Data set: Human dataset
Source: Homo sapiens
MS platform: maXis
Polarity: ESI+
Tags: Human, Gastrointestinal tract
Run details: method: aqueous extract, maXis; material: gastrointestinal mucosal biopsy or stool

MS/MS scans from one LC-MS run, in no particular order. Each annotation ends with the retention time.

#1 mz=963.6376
136.0796	7.3%
159.0878	6.1%
198.0506	7.1% "C5H13NO5P+"
216.0618	10.8% "C5H15NO6P+"
271.9916	4.0% "C2H12NO10P2+"
310.3073	10.6%
341.3040	90.2% "C21H41O3+"
342.3101	16.2%
343.3127	4.1%
421.2678	14.7%
464.3155	36.1%
465.3175	8.1%
469.2423	4.2%
482.3243	100.0%
483.3243	31.1%
484.3302	6.1%
503.2818	3.8%
536.6788	4.1%
#2 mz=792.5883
104.1081	20.8%
125.0021	14.3%
151.1485	16.6% "C11H19+"
155.0194	13.9%
184.0721	100.0% "C5H15NO4P+"
282.2823	13.1%
353.2808	13.3%
376.7435	13.9%
421.2800	17.0%
482.2836	15.4%
506.2113	13.1%
581.8104	13.9%
592.5225	13.1%
605.5441	32.7%
606.5582	15.2%
700.5278	14.1% "C39H75NO7P+"
789.6023	22.9%
792.5835	57.2% "C46H83NO7P+ (precursor)"
#3 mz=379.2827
105.0686	56.6% "C8H9+"
109.1011	38.0% "C8H13+"
119.0857	81.1% "C9H11+"
131.0847	95.7% "C10H11+"
133.1003	64.4% "C10H13+"
145.1017	39.8% "C11H13+"
147.1164	69.4% "C11H15+"
157.1005	59.2% "C12H13+"
161.0968	38.8% "C11H13O+"
161.1310	48.1% "C12H17+"
171.1150	53.3%
175.1073	40.1%
175.1476	36.2% "C13H19+"
185.1324	40.5% "C14H17+"
189.1625	38.3% "C14H21+"
203.1796	55.8% "C15H23+"
269.2253	99.3% "C20H29+"
287.2375	100.0% "C20H31O+"
#4 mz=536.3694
95.0864	26.7% "C7H11+"
172.0837	19.5%
186.9691	22.4%
195.0047	18.0% "C5H8O6P+"
204.9758	17.5%
206.9750	17.7%
256.0605	19.5%
257.9981	18.5%
288.9641	22.9%
322.9791	18.8%
339.2908	29.6%
364.3589	26.5% "C24H46NO+"
395.3501	100.0% "C25H47O3+"
396.3575	28.3%
404.1778	26.0%
414.3345	22.4%
425.1158	18.0%
457.3477	29.8%
#5 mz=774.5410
107.0840	9.7%
119.0840	11.5%
135.1176	21.7% "C10H15+"
151.1509	13.2%
164.0063	10.4%
184.0721	100.0% "C5H15NO4P+"
195.1168	11.1% "C15H15+"
337.6756	10.7%
354.2755	16.7% "C17H41NO4P+"
385.2711	71.4%
385.3119	11.9%
386.2763	35.7%
390.2753	38.6%
508.2720	9.9%
631.5018	10.1%
633.5195	11.8%
634.5271	14.4%
771.4731	10.5%
#6 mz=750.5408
109.1004	15.6% "C8H13+"
135.1142	13.3%
184.0747	66.3% "C12H10NO+"
189.1620	14.4% "C14H21+"
203.1810	26.1%
266.2787	17.1%
279.2682	17.0% "C19H35O+"
305.2752	13.2%
330.2737	15.0%
361.2711	100.0% "C23H37O3+"
362.2740	31.4%
364.2583	24.0% "C18H39NO4P+"
365.2634	20.9%
385.2741	32.7% "C25H37O3+"
387.2895	67.6% "C25H39O3+"
388.2926	15.6%
609.5189	23.8%
610.5275	12.8% "C37H73NO3P+"
#7 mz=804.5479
123.1175	9.8% "C9H15+"
124.9969	8.1%
146.9817	63.0% "C2H5NaO4P+"
184.0719	100.0%
313.2720	15.3% "C19H37O3+"
489.2365	9.4% "C25H39NaO6P+"
599.5054	11.4%
600.5092	15.5%
601.5147	12.6%
621.4795	65.1%
622.4887	30.3% "C35H70NNaO4P+"
623.4949	16.9%
625.5036	7.9%
745.4760	36.7% "C41H71NaO8P+"
746.4811	27.1% "C41H72NaO8P+•"
747.4794	16.4% "C40H71NNaO8P+•"
747.5164	9.5%
804.5477	35.1% "C44H80NNaO8P+ (precursor)"
#8 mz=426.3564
95.0833	3.3%
97.0978	3.8%
109.0989	4.8%
123.1169	4.3% "C9H15+"
135.1136	2.9%
144.1019	21.8% "C7H14NO2+"
153.1235	2.8%
157.0480	3.0% "C7H9O4+"
167.1418	3.1% "C11H19O+"
247.2402	3.0% "C18H31+"
265.2510	4.4% "C18H33O+"
269.1743	3.9% "C15H25O4+"
297.2015	5.6%
324.3240	4.9% "C21H42NO+"
367.2805	14.4%
368.2858	2.6%
424.3363	3.8%
426.3567	100.0% "C25H48NO4+ (precursor)"
#9 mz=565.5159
95.0852	10.1% "C7H11+"
109.1010	10.9% "C8H13+"
111.1175	14.1% "C8H15+"
121.1007	19.4% "C9H13+"
135.1161	31.4% "C10H15+"
139.1110	11.5% "C9H15O+"
149.1312	26.4% "C11H17+"
153.1265	11.8% "C10H17O+"
163.1468	10.9% "C12H19+"
181.1574	11.8% "C12H21O+"
191.1794	12.7% "C14H23+"
247.2419	37.6% "C18H31+"
265.2514	100.0% "C18H33O+"
266.2546	20.8%
283.2616	14.1% "C18H35O2+"
425.3968	21.1% "C27H53O3+"
529.4952	12.3% "C36H65O2+"
530.5038	10.5% "C36H66O2+•"
#10 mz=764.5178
120.9653	29.0%
123.1166	15.4% "C9H15+"
149.1358	12.2%
164.0082	81.9% "C2H8NNaO4P+"
184.0718	100.0%
185.0761	27.2%
339.2869	47.5%
386.2717	12.9%
439.2146	15.2%
601.5204	35.7% "C39H69O4+"
602.5231	21.9%
623.4959	54.8% "C39H68NaO4+"
624.5004	33.0% "C40H66NO4+"
625.5140	79.9%
626.5204	39.6%
721.4761	47.6% "C39H71NaO8P+"
722.4836	17.0% "C39H72NaO8P+•"
764.5161	37.7% "C41H76NNaO8P+ (precursor)"
#11 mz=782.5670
119.0888	3.5%
136.0802	4.0%
146.9818	38.7% "C2H5NaO4P+"
184.0740	100.0%
185.0792	7.4%
226.1133	3.8%
441.2495	3.5%
490.4041	3.8%
526.3217	5.4% "C26H50NNaO6P+"
576.5266	3.6%
577.5131	13.9%
578.5222	6.0%
599.4973	21.1%
600.5073	16.7%
723.4905	24.0% "C39H73NaO8P+"
724.4995	7.1%
725.5182	5.3%
782.5686	29.5% "C42H82NNaO8P+ (precursor)"
#12 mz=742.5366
95.0856	4.7% "C7H11+"
109.1007	4.1% "C8H13+"
121.1008	3.9%
123.1152	4.1%
135.1164	4.0%
164.0075	3.3%
184.0734	44.1% "C5H15NO4P+"
263.2364	5.8% "C18H31O+"
265.2504	11.5% "C18H33O+"
306.2777	4.7% "C20H36NO+"
313.2724	7.8% "C19H37O3+"
339.2875	4.8% "C21H39O3+"
599.5016	14.2% "C39H67O4+"
600.5031	9.1%
601.5174	100.0% "C39H69O4+"
602.5219	35.1%
603.5244	8.9%
#13 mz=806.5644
124.9981	3.1%
146.9814	10.4%
184.0731	100.0% "C5H15NO4P+"
185.0805	4.9% "C9H13O4+"
186.0759	3.1%
203.1754	3.2%
221.2252	3.3%
599.5015	3.5%
600.5200	3.6%
601.5016	3.2%
621.4862	17.5%
622.4846	9.0% "C40H64NO4+"
745.4767	12.6%
746.4841	6.3%
747.4750	5.8%
804.5543	14.4%
806.5530	7.7%
#14 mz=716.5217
95.0854	3.4%
109.1009	5.2% "C8H13+"
123.1169	5.0% "C9H15+"
163.1473	3.2%
184.0728	18.0% "C5H15NO4P+"
239.2356	10.7% "C16H31O+"
263.2372	6.9% "C18H31O+"
282.2800	4.2% "C18H36NO+"
306.2780	8.3% "C20H36NO+"
313.2728	4.0%
337.2729	7.9% "C21H37O3+"
575.5026	100.0% "C37H67O4+"
576.5056	42.4%
577.5068	9.0%
#15 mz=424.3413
95.0872	3.0%
109.1013	2.9% "C8H13+"
123.1164	2.4% "C9H15+"
133.0994	3.5%
135.1161	4.2% "C10H15+"
139.1113	3.1% "C9H15O+"
144.1014	19.3% "C7H14NO2+"
145.1057	2.5%
147.1163	2.9% "C11H15+"
149.1316	2.3% "C11H17+"
151.1120	3.1% "C10H15O+"
157.0495	2.1% "C7H9O4+"
161.1292	5.2%
175.1488	2.4% "C13H19+"
245.2254	3.3% "C18H29+"
263.2352	4.2% "C18H31O+"
365.2648	3.0%
424.3410	100.0% "C25H46NO4+ (precursor)"
#16 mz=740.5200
120.9666	15.0%
137.1301	4.8%
164.0077	22.0%
184.0725	38.0% "C5H15NO4P+"
239.2407	4.9%
263.2387	6.9%
313.2741	40.5% "C19H37O3+"
330.2749	8.4%
367.2896	4.9%
575.5040	10.9% "C37H67O4+"
597.4816	15.9%
598.4884	5.6%
599.5023	100.0% "C39H67O4+"
600.5048	34.3%
601.5084	5.7%
695.4564	9.4%
738.5010	11.3%
740.5098	5.4%
#17 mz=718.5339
95.0848	11.4% "C7H11+"
121.1006	8.6% "C9H13+"
123.1166	11.4% "C9H15+"
124.9970	7.8%
135.1163	13.7% "C10H15+"
184.0729	52.1% "C5H15NO4P+"
239.2357	14.3% "C16H31O+"
247.2438	6.6%
263.2336	7.1%
265.2516	14.4% "C18H33O+"
282.2775	6.3% "C18H36NO+"
308.2925	10.1% "C20H38NO+"
313.2690	14.4%
575.5008	61.3% "C37H67O4+"
576.5042	26.5%
577.5151	100.0% "C37H69O4+"
578.5192	37.4%
579.5247	11.5%
#18 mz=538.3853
152.0589	12.2%
155.0106	13.8% "C3H8O5P+"
157.0295	11.2%
173.0289	12.1%
187.1125	11.1% "C13H15O+"
198.0527	12.8% "C5H13NO5P+"
209.0126	12.1%
216.9181	14.8%
229.1173	10.9%
231.0258	12.8%
294.9825	11.1%
358.1695	12.1%
366.3727	13.9% "C24H48NO+"
367.3741	22.0%
397.3661	100.0% "C25H49O3+"
398.3682	31.9%
458.3690	15.6%
535.3183	15.9%

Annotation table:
1 (963.6376): Ion formula C46H97N2O14P2+; adduct and structure open. RT = 562 s
2 (792.5883): Lipid: PC O-38:6 (C46H82NO7P, [M+H]+). RT = 721 s
3 (379.2827): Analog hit: *OC(CCCCC)CC(=O)O with * = one 20:4 acyl chain | [M+H]+ | delta -68.0626 | -C5H8. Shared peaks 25, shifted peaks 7. Likely C23H38O4, observed as [M+H]+. Treat the relationship as a lead only. RT = 607 s
4 (536.3694): Fragments are those of a lysophosphatidylethanolamine. Mass fits LPE 22:1, C27H54NO7P, as [M+H]+. RT = 615 s
5 (774.5410): Ion formula C45H77NO7P+; adduct and structure open. Likely class: Glycerophospholipids. RT = 798 s
6 (750.5408): Ion formula C43H77NO7P+; adduct and structure open. RT = 800 s
7 (804.5479): Ion formula C44H80NNaO8P+; adduct and structure open. Likely class: Glycerophospholipids. RT = 806 s
8 (426.3564): Ion formula C25H48NO4+; adduct and structure open. Likely class: Fatty Acyls. RT = 560 s
9 (565.5159): Ion formula C36H69O4+; adduct and structure open. Likely class: Fatty Acyls. RT = 692 s
10 (764.5178): Ion formula C41H76NNaO8P+; adduct and structure open. Likely class: Glycerophospholipids. RT = 798 s
11 (782.5670): Ion formula C42H82NNaO8P+; adduct and structure open. RT = 728 s
12 (742.5366): Ion formula C41H77NO8P+; adduct and structure open. RT = 793 s
13 (806.5644): Likely formula C46H80NO8P ([M+H]+, ion C46H81NO8P+). Likely class: Glycerophospholipids. RT = 798 s
14 (716.5217): Ion formula C39H75NO8P+; adduct and structure open. Likely class: Glycerophospholipids. RT = 785 s
15 (424.3413): Ion formula C25H46NO4+; adduct and structure open. RT = 533 s
16 (740.5200): Ion formula C41H75NO8P+; adduct and structure open. Likely class: Glycerophospholipids. RT = 785 s
17 (718.5339): Ion formula C39H77NO8P+; adduct and structure open. Likely class: Glycerophospholipids. RT = 807 s
18 (538.3853): Level 3: LPE 22:0 | C27H56NO7P | [M+H]+. RT = 649 s
